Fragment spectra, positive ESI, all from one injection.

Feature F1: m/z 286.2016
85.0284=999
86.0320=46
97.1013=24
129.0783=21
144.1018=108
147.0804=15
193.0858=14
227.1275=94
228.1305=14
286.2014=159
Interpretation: Composition C15H28NO4+; not identified further. Likely class: Fatty Acyls. RT 3.6 min.

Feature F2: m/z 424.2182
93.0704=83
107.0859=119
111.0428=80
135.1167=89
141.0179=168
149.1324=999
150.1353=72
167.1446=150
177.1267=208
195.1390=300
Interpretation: Ion C18H34NO10+, likely [M+NH4]+ of C18H30O10; structure open. RT 3.6 min.

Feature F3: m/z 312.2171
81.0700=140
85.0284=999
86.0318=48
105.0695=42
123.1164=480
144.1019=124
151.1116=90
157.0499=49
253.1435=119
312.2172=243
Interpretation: Fragments are those of a acylcarnitine. Mass fits CAR 10:2, C17H29NO4, as [M+H]+. Double-bond position and branching are not determined. RT 3.9 min.

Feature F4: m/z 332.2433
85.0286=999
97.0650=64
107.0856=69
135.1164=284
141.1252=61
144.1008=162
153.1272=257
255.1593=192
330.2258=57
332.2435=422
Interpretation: Assigned ions: 255.1593 C14H23O4+, 153.1272 C10H17O+, 144.1008 C7H14NO2+, 135.1164 C10H15+, 107.0856 C8H11+, 85.0286 C4H5O2+. Lipid: CAR 10:0;O (C17H33NO5, [M+H]+). RT 3.7 min.

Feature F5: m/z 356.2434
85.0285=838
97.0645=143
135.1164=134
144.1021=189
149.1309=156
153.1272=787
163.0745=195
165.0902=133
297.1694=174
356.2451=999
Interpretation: Peaks explained: 153.1272 C10H17O+, 85.0285 C4H5O2+. [M+H]+ of CAR 12:2;O, C19H33NO5 (rule-based lipid annotation). RT 3.8 min.

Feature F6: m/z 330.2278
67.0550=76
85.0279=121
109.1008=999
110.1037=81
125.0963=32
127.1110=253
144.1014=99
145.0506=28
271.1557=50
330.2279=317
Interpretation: Composition C17H32NO5+; not identified further. RT 3.7 min.

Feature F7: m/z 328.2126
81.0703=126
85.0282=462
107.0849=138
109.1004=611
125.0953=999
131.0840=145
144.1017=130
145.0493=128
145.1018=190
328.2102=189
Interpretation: Fragments: 145.1018 C11H13+, 125.0953 C8H13O+, 109.1004 C8H13+, 85.0282 C4H5O2+. Level 3: CAR 10:2;O | C17H29NO5 | [M+H]+. Only the carbons, unsaturation and extra oxygens of the chain are known. RT 3.7 min.

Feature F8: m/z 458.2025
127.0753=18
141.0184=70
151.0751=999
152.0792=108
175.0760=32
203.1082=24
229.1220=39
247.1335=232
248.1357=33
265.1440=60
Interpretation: Ion C21H32NO10+, likely [M+NH4]+ of C21H28O10; structure open. Likely class: Organooxygen compounds. RT 3.7 min.
Structure candidates for C21H28O10 [M+NH4]+, most likely first: 0.45 gamma-CEHC glucuronide, Cc1c(OC2OC(C(=O)O)C(O)C(O)C2O)cc2c(c1C)OC(C)(CCC(=O)O)CC2 | 0.55 not listed

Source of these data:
Organism: Homo sapiens
Instrument: maXis
This injection: material: urine; treatment: storage in freezer for 1 month
Study: Urine Storage Study 5.16.22
